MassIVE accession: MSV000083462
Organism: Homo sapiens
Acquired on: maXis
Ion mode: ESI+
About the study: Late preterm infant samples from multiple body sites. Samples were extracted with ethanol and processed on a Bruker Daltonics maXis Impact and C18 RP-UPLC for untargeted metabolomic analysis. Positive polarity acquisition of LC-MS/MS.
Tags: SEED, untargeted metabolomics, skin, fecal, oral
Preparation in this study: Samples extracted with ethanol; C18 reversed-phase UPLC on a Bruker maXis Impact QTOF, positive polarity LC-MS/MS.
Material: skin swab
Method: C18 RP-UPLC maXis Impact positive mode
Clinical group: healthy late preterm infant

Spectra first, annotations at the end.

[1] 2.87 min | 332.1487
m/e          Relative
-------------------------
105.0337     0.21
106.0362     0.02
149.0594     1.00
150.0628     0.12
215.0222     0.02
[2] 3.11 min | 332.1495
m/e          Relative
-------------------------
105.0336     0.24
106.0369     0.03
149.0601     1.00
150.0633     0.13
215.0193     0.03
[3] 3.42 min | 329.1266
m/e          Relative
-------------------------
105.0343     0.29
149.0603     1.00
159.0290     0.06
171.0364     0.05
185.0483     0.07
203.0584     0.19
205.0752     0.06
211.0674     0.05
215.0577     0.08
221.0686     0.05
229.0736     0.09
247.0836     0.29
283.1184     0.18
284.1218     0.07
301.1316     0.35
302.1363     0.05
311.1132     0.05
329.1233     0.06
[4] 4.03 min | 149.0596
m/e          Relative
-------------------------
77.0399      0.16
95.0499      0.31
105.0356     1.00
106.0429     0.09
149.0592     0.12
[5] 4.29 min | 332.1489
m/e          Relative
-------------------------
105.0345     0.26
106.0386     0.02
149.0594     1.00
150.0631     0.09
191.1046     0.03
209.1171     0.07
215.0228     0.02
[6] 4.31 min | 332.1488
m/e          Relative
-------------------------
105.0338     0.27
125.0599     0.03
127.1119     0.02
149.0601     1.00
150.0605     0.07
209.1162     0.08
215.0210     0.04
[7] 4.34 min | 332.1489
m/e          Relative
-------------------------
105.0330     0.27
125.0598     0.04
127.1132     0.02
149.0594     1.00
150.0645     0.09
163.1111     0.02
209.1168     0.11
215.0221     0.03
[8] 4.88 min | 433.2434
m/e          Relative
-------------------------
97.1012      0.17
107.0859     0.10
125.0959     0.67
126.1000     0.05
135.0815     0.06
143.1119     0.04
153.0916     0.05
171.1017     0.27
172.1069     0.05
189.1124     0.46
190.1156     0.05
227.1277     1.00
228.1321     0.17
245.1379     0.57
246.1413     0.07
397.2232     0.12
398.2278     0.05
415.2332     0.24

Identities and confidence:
1 (332.1487): Best structure, with high confidence: Diethylene glycol dibenzoate, O=C(OCCOCCOC(=O)c1ccccc1)c1ccccc1 (C18H18O5, [M+NH4]+). Class: Benzene and substituted derivatives.
Structure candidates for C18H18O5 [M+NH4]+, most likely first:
97% Diethylene glycol dibenzoate, O=C(OCCOCCOC(=O)c1ccccc1)c1ccccc1
3% other
2 (332.1495): Assigned ions: 149.0601 C9H9O2+, 105.0336 C7H5O+. Best structure, with high confidence: Diethylene glycol dibenzoate, O=C(OCCOCCOC(=O)c1ccccc1)c1ccccc1 (C18H18O5, [M+NH4]+). Class: Benzene and substituted derivatives. Estimated probability 0.97.
Structure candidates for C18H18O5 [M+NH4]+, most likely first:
97% Diethylene glycol dibenzoate, O=C(OCCOCCOC(=O)c1ccccc1)c1ccccc1
3% other
3 (329.1266): Level 4: C14H13FN8O | [M+H]+.
4 (149.0596): Ion formula C9H9O2+; adduct and structure open. Possibly formed in the source.
5 (332.1489): Fragments: 209.1171 C12H17O3+, 149.0594 C9H9O2+, 105.0345 C7H5O+. Best structure, with high confidence: Diethylene glycol dibenzoate, O=C(OCCOCCOC(=O)c1ccccc1)c1ccccc1 (C18H18O5, [M+NH4]+). Class: Benzene and substituted derivatives. Estimated probability 0.97.
Structure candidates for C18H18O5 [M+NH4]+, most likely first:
97% Diethylene glycol dibenzoate, O=C(OCCOCCOC(=O)c1ccccc1)c1ccccc1
3% other
6 (332.1488): Best structure, with high confidence: Diethylene glycol dibenzoate, O=C(OCCOCCOC(=O)c1ccccc1)c1ccccc1 (C18H18O5, [M+NH4]+). Class: Benzene and substituted derivatives.
Structure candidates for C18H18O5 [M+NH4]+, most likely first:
96% Diethylene glycol dibenzoate, O=C(OCCOCCOC(=O)c1ccccc1)c1ccccc1
4% other
7 (332.1489): Peaks explained: 209.1168 C12H17O3+, 149.0594 C9H9O2+, 105.0330 C7H5O+. Best structure, with high confidence: Diethylene glycol dibenzoate, O=C(OCCOCCOC(=O)c1ccccc1)c1ccccc1 (C18H18O5, [M+NH4]+). Class: Benzene and substituted derivatives. Estimated probability 0.96.
Structure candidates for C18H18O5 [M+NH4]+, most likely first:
96% Diethylene glycol dibenzoate, O=C(OCCOCCOC(=O)c1ccccc1)c1ccccc1
4% other
8 (433.2434): Fragments: 415.2332 C21H35O8+, 245.1379 C12H21O5+, 227.1277 C12H19O4+, 189.1124 C9H17O4+, 171.1017 C9H15O3+, 125.0959 C8H13O+. Tentative composition C21H37O9+.
